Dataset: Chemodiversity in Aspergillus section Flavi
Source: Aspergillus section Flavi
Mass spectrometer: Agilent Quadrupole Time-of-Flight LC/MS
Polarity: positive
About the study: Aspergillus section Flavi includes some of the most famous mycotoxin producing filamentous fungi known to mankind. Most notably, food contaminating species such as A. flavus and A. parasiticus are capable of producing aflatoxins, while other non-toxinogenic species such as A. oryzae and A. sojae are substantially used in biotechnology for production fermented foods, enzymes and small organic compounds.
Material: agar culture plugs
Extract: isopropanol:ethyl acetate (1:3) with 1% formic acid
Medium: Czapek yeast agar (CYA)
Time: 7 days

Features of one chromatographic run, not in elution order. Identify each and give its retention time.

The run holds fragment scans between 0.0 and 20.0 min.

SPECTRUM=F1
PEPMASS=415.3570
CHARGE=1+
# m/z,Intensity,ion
97.1001,23,C7H13+
109.1002,10,C8H13+
121.0981,8,
151.1490,22,
157.0985,23,
159.1158,39,C12H15+
163.1103,16,C11H15O+
185.0855,8,
213.0737,8,
219.1721,22,
243.1704,9,
253.2126,7,
269.2234,16,
298.2682,8,
310.0987,10,
313.2597,34,
327.2647,9,
369.3525,17,
374.1710,11,
379.3351,27,C28H43+ (loss of 2 H2O)
383.1605,15,
397.3466,100,C28H45O+ (loss of H2O)
Call: Ion formula C28H47O2+; adduct and structure open. Estimated probability 0.97. Observed at 14.10 min.
Structure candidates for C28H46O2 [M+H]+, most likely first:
- CC(C)=C(C)CCC(C)C1C(O)CC2C3CC=C4CC(O)CCC4(C)C3CCC21C, p=0.17
- C=C(C)C(C)(O)CCC(C)C1CCC2C3CC=C4CC(O)CCC4(C)C3CCC12C, p=0.11
- C=C(CCC(C)C1C(O)CC2C3CC=C4CC(O)CCC4(C)C3CCC21C)C(C)C, p=0.05
- none of these, p=0.67

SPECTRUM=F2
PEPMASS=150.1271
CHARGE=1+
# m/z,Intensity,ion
94.0651,28,C6H8N+ (loss of C4H8)
106.1260,2,
120.0645,9,
121.0878,53,C8H11N+•
134.0961,6,C9H12N+ (loss of CH4)
135.1036,100,C9H13N+•
135.1390,2,
150.1270,93,precursor
Call: Ion formula C10H16N+; adduct and structure open. Estimated probability 1.00. Observed at 18.28 min.

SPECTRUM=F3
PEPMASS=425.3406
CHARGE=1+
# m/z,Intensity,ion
43.0536,32,C3H7+
55.0541,93,C4H7+
57.0699,53,C4H9+
69.0695,51,C5H9+
79.0551,87,
81.0695,92,C6H9+
93.0701,73,C7H9+
97.1002,50,C7H13+
105.0699,48,C8H9+
107.0832,86,
109.0633,48,
119.0846,100,C9H11+
123.1149,30,
133.1005,48,C10H13+
145.1011,36,C11H13+
147.0813,60,
161.1340,30,
183.1186,46,
185.1328,27,C14H17+
187.1111,54,C13H15O+
195.1152,27,
201.1604,30,
Call: Ion formula C29H45O2+; adduct and structure open. Estimated probability 0.96. Observed at 14.33 min.

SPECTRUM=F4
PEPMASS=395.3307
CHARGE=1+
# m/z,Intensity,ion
57.0693,24,C4H9+
69.0699,37,C5H9+
83.0852,11,C6H11+
107.0833,5,
125.1323,23,C9H17+
145.0998,13,C11H13+
196.1235,14,C15H16+•
199.1473,6,C15H19+
201.1257,10,
231.1728,9,C16H23O+
251.1793,12,C19H23+
253.1933,10,C19H25+
255.1741,5,C18H23O+
271.2086,16,
280.9809,9,
293.2238,10,
297.2546,7,
306.2285,9,
311.1226,5,
311.2386,19,
377.3190,21,C28H41+ (loss of H2O)
395.3299,100,precursor
Call: Ion formula C28H43O+; adduct and structure open. Likely class: Steroids and steroid derivatives. Estimated probability 1.00. Observed at 14.03 min.
Structure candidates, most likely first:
- CC(C)C(C)C=CC(C)C1CC=C2C3=C(CCC21C)C1(C)CCC(O)CC1=CC3 as [M+H]+, p=0.23
- Cerevisterol, CC(C)C(C)C=CC(C)C1CCC2C3=CC(O)C4(O)CC(O)CCC4(C)C3CCC21C as [M+H-2H2O]+, p=0.05
- Ergosta-4,6,8,22E-tetraen-11beta-OL, CC(C)C(C)C=CC(C)C1CCC2C3=C(C(O)CC21C)C1(C)CCCC=C1C=C3 as [M+H]+, p=0.04
- 5,6-Epoxyergosterol, CC(C)C(C)C=CC(C)C1CCC2C3=CC4OC45CC(O)CCC5(C)C3CCC21C as [M+H-H2O]+, p=0.03
- none of these, p=0.65

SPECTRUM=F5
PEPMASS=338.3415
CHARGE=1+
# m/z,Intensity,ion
43.0537,28,
57.0694,100,C4H9+
69.0698,99,C5H9+
71.0846,75,C5H11+
81.0697,80,C6H9+
83.0856,72,C6H11+
85.0645,24,
95.0854,84,C7H11+
97.1014,86,C7H13+
100.0753,79,C5H10NO+
107.0868,39,
109.1005,87,C8H13+
111.0799,44,C7H11O+
111.1168,52,C8H15+
114.0912,39,C6H12NO+
121.1013,54,C9H13+
125.0950,24,C8H13O+
125.1330,33,C9H17+
128.1065,52,C7H14NO+
135.1161,80,C10H15+
177.1645,24,
303.3039,52,C22H39+ (loss of H2O + NH3)
Call: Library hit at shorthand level: FA 22:1 amide | C22H43NO | [M+H]+. Belongs to fatty acid amide. Observed at 14.13 min.

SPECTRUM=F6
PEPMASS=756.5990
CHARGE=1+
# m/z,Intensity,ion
259.2434,2,
276.2693,3,
558.5232,12,C37H68NO2+
576.5361,26,C37H70NO3+
594.5421,4,
738.5867,100,C43H80NO8+ (loss of H2O)
739.5909,7,
756.5988,4,precursor
Call: Likely formula C43H81NO9 ([M+H]+, ion C43H82NO9+). Likely class: Sphingolipids. Estimated probability 0.98. Observed at 15.08 min.

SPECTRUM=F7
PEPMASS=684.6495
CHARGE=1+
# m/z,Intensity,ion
60.0442,7,C2H6NO+
197.1909,2,
264.2677,5,C18H34N+
265.2509,2,
282.2777,21,C18H36NO+
300.2917,3,
384.3856,5,
426.3909,3,
648.6274,12,C42H82NO3+ (loss of 2 H2O)
666.6381,100,C42H84NO4+ (loss of H2O)
684.6498,47,precursor
Call: Ion formula C42H86NO5+; adduct and structure open. Likely class: Sphingolipids. Estimated probability 1.00. Observed at 16.40 min.

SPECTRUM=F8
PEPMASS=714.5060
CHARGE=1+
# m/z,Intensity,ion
43.0181,9,C2H3O+
44.0492,31,C2H6N+
57.0704,46,C4H9+
71.0395,10,
81.0698,100,C6H9+
83.0481,21,C5H7O+
83.0851,67,C6H11+
95.0850,70,C7H11+
107.0858,26,C8H11+
109.1012,40,C8H13+
111.1177,10,
121.1028,37,
123.1144,20,
133.1012,41,C10H13+
135.1152,16,
167.1405,19,
191.1057,19,C12H15O2+
245.2264,13,C18H29+
263.2378,32,
306.2764,20,
573.4843,65,C37H65O4+
668.2458,9,
Call: Fragments are those of a phosphatidylethanolamine. Mass fits PE 34:3, C39H72NO8P, as [M+H]+. Observed at 14.80 min.

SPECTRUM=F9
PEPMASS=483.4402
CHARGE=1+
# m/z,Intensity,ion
57.0695,11,C4H9+
67.0537,24,C5H7+
71.0486,16,C4H7O+
81.0695,32,C6H9+
83.0848,28,C6H11+
97.1004,46,C7H13+
109.1018,31,C8H13+
119.0856,12,C9H11+
121.1004,21,C9H13+
123.1164,39,C9H15+
137.1306,23,
143.1058,9,C8H15O2+
151.1444,10,
177.1632,17,C13H21+
209.2278,11,
210.1414,10,
215.1808,11,
401.4160,14,
411.3981,27,C30H51+ (loss of H8O4)
429.4076,100,C30H53O+ (loss of 3 H2O)
437.1873,15,
447.4185,75,C30H55O2+ (loss of 2 H2O)
Call: Likely formula C30H58O4 ([M+H]+, ion C30H59O4+). Estimated probability 0.95. Observed at 14.34 min.
Structure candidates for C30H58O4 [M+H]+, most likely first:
- Equisetolic acid, O=C(O)CCCCCCCCCCCCCCCCCCCCCCCCCCCCC(=O)O, p=0.07
- CCCCCCCCCCC(O)C1CCC(C2CCC(C(O)CCCCCCCCCC)O2)O1, p=0.05
- 13,16-dimethyloctacosanedioic acid, CC(CCCCCCCCCCCC(=O)O)CCC(C)CCCCCCCCCCCC(=O)O, p=0.03
- none of these, p=0.85
